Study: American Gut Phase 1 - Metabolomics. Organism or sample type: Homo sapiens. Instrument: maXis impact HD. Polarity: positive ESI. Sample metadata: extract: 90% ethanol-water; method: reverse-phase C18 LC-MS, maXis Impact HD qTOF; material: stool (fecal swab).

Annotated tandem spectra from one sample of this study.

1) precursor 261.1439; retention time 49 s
[84.0446; 19 C4H6NO+ | 86.0952; 37 C5H12N+ | 87.1000; 11 | 102.0544; 14 C4H8NO2+ | 112.0795; 16 | 129.0657; 5 C5H9N2O2+ | 132.1003; 30 C6H14NO2+ | 143.1232; 6 | 144.1047; 4 | 184.0685; 5 | 184.9085; 5 | 196.0923; 5 | 197.1279; 53 C10H17N2O2+ | 198.1278; 12 | 208.0992; 9 | 209.1053; 4 | 214.1371; 6 | 226.1066; 10 C11H16NO4+ | 235.2676; 5 | 242.1486; 32 | 243.1328; 100 C11H19N2O4+ | 244.1177; 79 C11H18NO5+ | 261.1456; 11 C11H21N2O5+ (precursor)]
Interpretation: Ion C11H21N2O5+, likely [M+H]+ of C11H20N2O5; structure open. Likely class: Carboxylic acids and derivatives. Confidence 0.98.
Candidates for C11H20N2O5 [M+H]+, with the chance of each: gamma-Glutamylleucine, CC(C)CC(NC(=O)CCC(N)C(=O)O)C(=O)O (0.28); Glu-Leu, CC(C)CC(NC(=O)C(N)CCC(=O)O)C(=O)O (0.03); something else (0.69)

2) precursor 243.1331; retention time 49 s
[84.0434; 14 C4H6NO+ | 86.0958; 33 C5H12N+ | 97.0262; 50 | 99.9780; 15 C3O4+• | 109.0286; 18 C6H5O2+ | 112.0275; 12 | 119.0545; 11 | 136.0736; 13 C8H10NO+ | 137.0844; 13 | 141.0627; 14 | 151.1204; 13 | 164.9508; 14 | 168.1010; 24 C9H14NO2+ | 178.0756; 13 | 181.0954; 12 C9H13N2O2+ | 190.1123; 20 | 191.1738; 12 | 196.0967; 53 C10H14NO3+ | 197.1262; 58 C10H17N2O2+ | 197.1521; 11 | 208.0969; 48 C11H14NO3+ | 210.0857; 18 C11H14O4+• | 225.0741; 20 | 225.1203; 53 C11H17N2O3+ | 226.1046; 100 C11H16NO4+ | 229.0779; 16 | 231.0526; 18 | 243.1332; 47 C11H19N2O4+ (precursor)]
Interpretation: Ion formula C11H19N2O4+; adduct and structure open. Confidence 0.97.

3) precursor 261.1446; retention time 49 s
[84.0423; 12 | 86.0947; 16 C5H12N+ | 90.0553; 4 C3H8NO2+ | 100.0748; 8 C5H10NO+ | 102.0518; 9 | 112.0710; 7 | 129.0639; 8 C5H9N2O2+ | 132.1010; 46 C6H14NO2+ | 143.1197; 7 | 171.1114; 6 C8H15N2O2+ | 196.0948; 5 C10H14NO3+ | 197.1272; 74 C10H17N2O2+ | 198.1310; 11 | 201.0437; 5 | 208.0963; 14 C11H14NO3+ | 225.1247; 4 | 226.1097; 13 | 233.1059; 6 | 242.1526; 25 | 243.0929; 7 | 243.1325; 100 C11H19N2O4+ | 244.1162; 58 C11H18NO5+]
Interpretation: Ion C11H21N2O5+, likely [M+H]+ of C11H20N2O5; structure open. Likely class: Carboxylic acids and derivatives. Confidence 0.98.
Candidates for C11H20N2O5 [M+H]+, with the chance of each: gamma-Glutamylleucine, CC(C)CC(NC(=O)CCC(N)C(=O)O)C(=O)O (0.30); glutamylisoleucine, CCC(C)C(NC(=O)C(N)CCC(=O)O)C(=O)O (0.06); something else (0.64)

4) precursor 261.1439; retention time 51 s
[84.0420; 16 | 86.0958; 15 C5H12N+ | 100.0734; 7 | 132.1001; 25 C6H14NO2+ | 197.1280; 49 C10H17N2O2+ | 198.1330; 5 | 242.1497; 20 | 243.1332; 100 C11H19N2O4+ | 244.1207; 22 | 261.1411; 8 C11H21N2O5+ (precursor)]
Interpretation: Ion C11H21N2O5+, likely [M+H]+ of C11H20N2O5; structure open. Likely class: Carboxylic acids and derivatives. Confidence 0.96.
Candidates for C11H20N2O5 [M+H]+, with the chance of each: Glu-Leu, CC(C)CC(NC(=O)C(N)CCC(=O)O)C(=O)O (0.17); glutamylisoleucine, CCC(C)C(NC(=O)C(N)CCC(=O)O)C(=O)O (0.14); gamma-Glutamylleucine, CC(C)CC(NC(=O)CCC(N)C(=O)O)C(=O)O (0.05); something else (0.64)

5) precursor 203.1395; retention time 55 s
[86.0973; 36 | 100.0369; 6 | 100.0710; 11 | 115.0849; 7 C5H11N2O+ | 132.1004; 100 C6H14NO2+ | 139.0322; 5 | 142.0824; 7 | 156.1034; 16 | 157.1309; 8 | 159.0269; 19 | 159.1064; 7 | 174.0913; 9 | 174.1078; 7 | 184.1716; 8 | 185.1216; 10 | 186.0748; 7 | 187.0697; 6 | 203.1386; 83 C9H19N2O3+ (precursor)]
Interpretation: Ion C9H19N2O3+, likely [M+H]+ of C9H18N2O3; structure open. Confidence 0.97.
Candidates for C9H18N2O3 [M+H]+, with the chance of each: Ala-Ile, CCC(C)C(NC(=O)C(C)N)C(=O)O (0.30); Ala-Leu, CC(C)CC(NC(=O)C(C)N)C(=O)O (0.20); H-Beta-Ala-Leu-OH, CC(C)CC(NC(=O)CCN)C(=O)O (0.05); something else (0.45)

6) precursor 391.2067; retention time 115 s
[84.0437; 10 C4H6NO+ | 86.0933; 18 | 132.1008; 53 C6H14NO2+ | 167.0829; 14 | 168.0668; 10 | 194.1144; 16 | 212.1275; 18 C11H18NO3+ | 213.0850; 9 C9H13N2O4+ | 216.1233; 9 | 229.1562; 15 C16H21O+ | 230.1391; 100 C14H18N2O+• | 231.0967; 21 C9H15N2O5+ | 231.1411; 14 | 241.0784; 11 | 242.0998; 12 C11H16NO5+ | 248.1515; 17 C14H20N2O2+• | 259.0873; 18 | 307.1656; 28 | 309.1828; 29 | 355.1870; 94 | 356.1916; 23 | 357.1999; 25 | 372.1744; 20 | 373.1950; 65 C17H29N2O7+ | 374.2016; 14 C17H30N2O7+• | 375.2157; 23 | 389.2444; 9 | 391.2065; 82 C17H31N2O8+ (precursor)]
Interpretation: Ion C17H31N2O8+, likely [M+H]+ of C17H30N2O8; structure open. Likely class: Carboxylic acids and derivatives. Confidence 0.94.

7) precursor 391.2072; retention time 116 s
[116.0700; 9 C5H10NO2+ | 132.1015; 39 C6H14NO2+ | 133.1037; 6 | 167.0790; 6 | 198.1105; 11 C10H16NO3+ | 212.1275; 16 C11H18NO3+ | 213.0845; 9 C9H13N2O4+ | 216.1218; 15 C10H18NO4+ | 229.1537; 22 C11H21N2O3+ | 230.1382; 83 C11H20NO4+ | 231.0966; 11 C9H15N2O5+ | 231.1460; 6 C14H19N2O+ | 231.1717; 11 C16H23O+ | 241.0786; 11 | 248.1475; 16 C11H22NO5+ | 259.0909; 11 C10H15N2O6+ | 261.1360; 7 | 307.1642; 40 C16H23N2O4+ | 308.1690; 7 | 309.1791; 12 C16H25N2O4+ | 355.1857; 100 C17H27N2O6+ | 356.1868; 12 | 357.2014; 25 | 372.1785; 9 | 373.1959; 50 C17H29N2O7+ | 374.2036; 12 C17H30N2O7+• | 375.2102; 14 | 391.2067; 89 C17H31N2O8+ (precursor)]
Interpretation: Ion C17H31N2O8+, likely [M+H]+ of C17H30N2O8; structure open. Likely class: Carboxylic acids and derivatives. Confidence 0.93.

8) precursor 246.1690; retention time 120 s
[85.0269; 70 C4H5O2+ | 87.0553; 5 | 120.0624; 4 | 127.0927; 4 | 130.0634; 6 C9H8N+ | 131.0735; 3 | 139.0467; 5 | 144.1047; 4 | 148.0804; 5 | 156.0838; 7 | 156.1107; 5 | 158.1127; 4 | 159.0852; 4 | 165.0570; 7 | 174.0929; 5 | 175.0572; 4 | 187.0938; 12 C9H15O4+ | 188.0997; 5 | 199.1224; 4 | 199.1771; 8 | 201.0251; 4 | 201.1012; 6 | 206.0990; 4 | 211.0585; 4 | 223.0707; 4 | 229.0358; 5 | 229.0936; 6 | 246.1691; 100 C12H24NO4+ (precursor)]
Interpretation: Ion formula C12H24NO4+; adduct and structure open. Confidence 0.97.
